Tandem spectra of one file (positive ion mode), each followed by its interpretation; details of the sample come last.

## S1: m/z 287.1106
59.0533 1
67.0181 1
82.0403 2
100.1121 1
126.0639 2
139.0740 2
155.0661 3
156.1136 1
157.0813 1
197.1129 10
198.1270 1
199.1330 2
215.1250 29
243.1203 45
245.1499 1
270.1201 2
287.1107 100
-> Ion C11H20NaO7+, likely [M+Na]+ of C11H20O7; structure open. Class: Carboxylic acids and derivatives. Confidence 0.96. Retention time: 21 s.
Peak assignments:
- m/z 287.1107 precursor
- m/z 243.1203 C10H20NaO5+ (loss of CO2)
- m/z 215.1250 C9H20NaO4+ (loss of C2O3)
Possible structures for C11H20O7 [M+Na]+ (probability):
- 9% O=C(O)C(=O)OCCCOCCCOCCCO (in silico)
- 7% CC(O)COC(C)COC(C)COC(=O)C(=O)O (in silico)
- 84% other

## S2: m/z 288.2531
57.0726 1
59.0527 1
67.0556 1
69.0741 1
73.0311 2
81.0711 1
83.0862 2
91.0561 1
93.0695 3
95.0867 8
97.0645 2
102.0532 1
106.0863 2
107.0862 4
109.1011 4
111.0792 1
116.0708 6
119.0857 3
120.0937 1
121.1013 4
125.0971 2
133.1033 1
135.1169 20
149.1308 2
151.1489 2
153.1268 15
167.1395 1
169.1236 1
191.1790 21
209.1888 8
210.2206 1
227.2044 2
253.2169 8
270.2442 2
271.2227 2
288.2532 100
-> Ion formula C16H34NO3+; adduct and structure open. Confidence 0.95. Retention time: 53 s.
Peak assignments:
- m/z 288.2532 precursor
- m/z 270.2442 C16H32NO2+ (loss of H2O)
- m/z 253.2169 C16H29O2+ (loss of H2O + NH3)
- m/z 210.2206 C14H28N+ (loss of C2H6O3)
- m/z 209.1888 C14H25O+ (loss of C2H9NO2)
- m/z 191.1790 C14H23+ (loss of C2H11NO3)
- m/z 153.1268 C10H17O+
- m/z 151.1489 C11H19+
- m/z 135.1169 C10H15+
- m/z 125.0971 C8H13O+
- m/z 121.1013 C9H13+
- m/z 119.0857 C9H11+
- m/z 109.1011 C8H13+
- m/z 107.0862 C8H11+
- m/z 97.0645 C6H9O+
- m/z 95.0867 C7H11+
- m/z 93.0695 C7H9+
- m/z 83.0862 C6H11+
- m/z 81.0711 C6H9+

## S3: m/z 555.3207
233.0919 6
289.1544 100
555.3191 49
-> Ion formula C24H54NaO8P2+; adduct and structure open. Class: Organic phosphoric acids and derivatives. Confidence 0.98. Retention time: 69 s.

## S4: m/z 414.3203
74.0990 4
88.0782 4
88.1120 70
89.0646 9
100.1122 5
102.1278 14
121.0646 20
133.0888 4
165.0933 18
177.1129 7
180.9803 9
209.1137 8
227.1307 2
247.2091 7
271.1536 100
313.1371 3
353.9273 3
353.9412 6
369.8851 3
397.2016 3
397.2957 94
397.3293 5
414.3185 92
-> Ion formula C23H44NO5+; adduct and structure open. Confidence 0.99. Retention time: 92 s.
Peak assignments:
- m/z 414.3185 precursor
- m/z 397.2957 C23H41O5+ (loss of NH3)
- m/z 271.1536 C14H23O5+
- m/z 121.0646 C8H9O+

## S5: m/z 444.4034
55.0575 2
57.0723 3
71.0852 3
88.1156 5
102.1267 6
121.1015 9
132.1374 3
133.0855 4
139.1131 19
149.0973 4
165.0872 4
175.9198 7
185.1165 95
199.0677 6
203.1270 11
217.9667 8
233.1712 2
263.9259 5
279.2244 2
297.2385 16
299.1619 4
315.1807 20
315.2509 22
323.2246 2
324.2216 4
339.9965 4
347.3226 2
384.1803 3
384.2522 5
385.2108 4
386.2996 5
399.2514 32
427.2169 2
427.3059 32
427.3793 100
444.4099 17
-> Ion C26H54NO4+, likely [M+NH4]+ of C26H50O4; structure open. Class: Fatty Acyls. Confidence 0.96. Retention time: 313 s.
Peak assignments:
- m/z 444.4099 precursor
- m/z 427.3793 C26H51O4+ (loss of NH3)
- m/z 315.2509 C18H35O4+
- m/z 203.1270 C10H19O4+
- m/z 185.1165 C10H17O3+
- m/z 149.0973 C10H13O+
- m/z 121.1015 C9H13+
Possible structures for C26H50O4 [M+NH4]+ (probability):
- 30% Dioctyl sebacate, CCCCCCCCOC(=O)CCCCCCCCC(=O)OCCCCCCCC
- 7% bis(6-methylheptyl) decanedioate, CC(C)CCCCCOC(=O)CCCCCCCCC(=O)OCCCCCC(C)C
- 63% other

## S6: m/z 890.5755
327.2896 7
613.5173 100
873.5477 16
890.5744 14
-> Ion C46H85NO13P+, likely [M+NH4]+ of C46H81O13P; structure open. Class: Glycerophospholipids. Confidence 0.99. Retention time: 329 s.
Peak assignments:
- m/z 890.5744 precursor
- m/z 873.5477 C46H82O13P+ (loss of NH3)
- m/z 613.5173 C40H69O4+
- m/z 327.2896 C20H39O3+

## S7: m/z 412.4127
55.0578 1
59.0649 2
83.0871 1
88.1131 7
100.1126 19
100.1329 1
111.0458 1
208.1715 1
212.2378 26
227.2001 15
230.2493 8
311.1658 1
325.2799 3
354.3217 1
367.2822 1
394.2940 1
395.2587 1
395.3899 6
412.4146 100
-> Ion C26H54NO2+, likely [M+H]+ of C26H53NO2; structure open. Class: Fatty Acyls. Confidence 0.95. Retention time: 338 s.
Peak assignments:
- m/z 412.4146 precursor
- m/z 395.3899 C26H51O2+ (loss of NH3)
- m/z 230.2493 C14H32NO+
- m/z 227.2001 C14H27O2+
- m/z 212.2378 C14H30N+
- m/z 100.1126 C6H14N+
- m/z 88.1131 C5H14N+
Possible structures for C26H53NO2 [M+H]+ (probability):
- 18% N-dodecyl-N-(2-hydroxyethyl)dodecanamide, CCCCCCCCCCCCN(CCO)C(=O)CCCCCCCCCCC
- 5% CCCCCCCCCCCCNCCOC(=O)CCCCCCCCCCC (in silico)
- 77% other

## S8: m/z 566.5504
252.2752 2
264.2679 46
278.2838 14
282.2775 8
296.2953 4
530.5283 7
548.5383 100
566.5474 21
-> Cer 36:1;O2, C36H71NO3, [M+H]+; ceramide by its class-specific fragments. Only the total of carbons and double bonds is known. Retention time: 442 s.
Peak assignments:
- m/z 566.5474 precursor
- m/z 548.5383 C36H70NO2+ (loss of H2O)
- m/z 530.5283 C36H68NO+ (loss of 2 H2O)
- m/z 282.2775 C18H36NO+
- m/z 278.2838 C19H36N+
- m/z 264.2679 C18H34N+

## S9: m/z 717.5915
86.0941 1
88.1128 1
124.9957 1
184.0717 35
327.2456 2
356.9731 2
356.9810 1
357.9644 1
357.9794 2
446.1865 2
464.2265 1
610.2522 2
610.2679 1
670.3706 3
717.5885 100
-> sphingomyelin; SM 35:1;O2; C40H81N2O6P; [M+H]+. Retention time: 456 s.

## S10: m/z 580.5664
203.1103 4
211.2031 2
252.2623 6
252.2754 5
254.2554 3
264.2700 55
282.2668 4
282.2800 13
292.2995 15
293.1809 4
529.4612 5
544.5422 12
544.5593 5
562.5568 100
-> [M+H]+ of Cer 18:1;O2/19:0, C37H73NO3 (rule-based lipid annotation). Double-bond positions are not determined. Retention time: 461 s.
Peak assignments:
- m/z 562.5568 C37H72NO2+ (loss of H2O)
- m/z 544.5422 C37H70NO+ (loss of 2 H2O)
- m/z 292.2995 C20H38N+
- m/z 282.2800 C18H36NO+
- m/z 264.2700 C18H34N+

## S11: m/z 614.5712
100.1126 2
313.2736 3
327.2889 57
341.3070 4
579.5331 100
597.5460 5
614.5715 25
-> Lipid: DG 17:0_17:0 (C37H72O5, [M+NH4]+). Retention time: 500 s.
Peak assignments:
- m/z 614.5715 precursor
- m/z 597.5460 C37H73O5+ (loss of NH3)
- m/z 579.5331 C37H71O4+ (loss of H2O + NH3)
- m/z 327.2889 C20H39O3+

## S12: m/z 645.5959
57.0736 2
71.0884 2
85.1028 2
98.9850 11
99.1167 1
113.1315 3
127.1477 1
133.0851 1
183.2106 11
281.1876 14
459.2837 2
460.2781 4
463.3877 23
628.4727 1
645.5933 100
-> Ion C39H82O4P+, likely [M+H]+ of C39H81O4P; structure open. Class: Organic phosphoric acids and derivatives. Confidence 0.98. Retention time: 546 s.
Peak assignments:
- m/z 645.5933 precursor
- m/z 463.3877 C26H56O4P+
- m/z 281.1876 C13H30O4P+
- m/z 183.2106 C13H27+
- m/z 113.1315 C8H17+
- m/z 99.1167 C7H15+
- m/z 98.9850 H4O4P+
Possible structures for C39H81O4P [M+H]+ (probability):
- 13% tritridecyl phosphate, CCCCCCCCCCCCCOP(=O)(OCCCCCCCCCCCCC)OCCCCCCCCCCCCC
- 11% tris(11-methyldodecyl) phosphate, CC(C)CCCCCCCCCCOP(=O)(OCCCCCCCCCCC(C)C)OCCCCCCCCCCC(C)C
- 11% tris(10,10-dimethylundecyl) phosphate, CC(C)(C)CCCCCCCCCOP(=O)(OCCCCCCCCCC(C)(C)C)OCCCCCCCCCC(C)(C)C
- 4% tris(2,3,3-trimethyldecan-2-yl) phosphate, CCCCCCCC(C)(C)C(C)(C)OP(=O)(OC(C)(C)C(C)(C)CCCCCCC)OC(C)(C)C(C)(C)CCCCCCC
- 61% other

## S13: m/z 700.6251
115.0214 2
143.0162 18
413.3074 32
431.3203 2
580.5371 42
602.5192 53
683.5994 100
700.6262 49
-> Ion formula C42H86NO4S+; adduct and structure open. Confidence 0.92. Retention time: 595 s.
Peak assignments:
- m/z 700.6262 precursor
- m/z 683.5994 C42H83O4S+ (loss of NH3)
- m/z 602.5192 C35H72NO4S+ (loss of C7H14)
- m/z 143.0162 C6H7O2S+

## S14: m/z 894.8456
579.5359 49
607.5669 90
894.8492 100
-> Ion C56H112NO6+, likely [M+NH4]+ of C56H108O6; structure open. Class: Glycerolipids. Confidence 0.99. Retention time: 664 s.
Peak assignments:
- m/z 894.8492 precursor
- m/z 607.5669 C39H75O4+
- m/z 579.5359 C37H71O4+

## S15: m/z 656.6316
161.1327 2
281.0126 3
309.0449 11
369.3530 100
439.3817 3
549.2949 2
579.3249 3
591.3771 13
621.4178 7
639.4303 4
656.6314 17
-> [M+NH4]+ of CE 17:0, C44H78O2 (rule-based lipid annotation). Retention time: 666 s.
Peak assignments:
- m/z 656.6314 precursor
- m/z 369.3530 C27H45+

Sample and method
Run type: standard
Material: lipid standards
Method: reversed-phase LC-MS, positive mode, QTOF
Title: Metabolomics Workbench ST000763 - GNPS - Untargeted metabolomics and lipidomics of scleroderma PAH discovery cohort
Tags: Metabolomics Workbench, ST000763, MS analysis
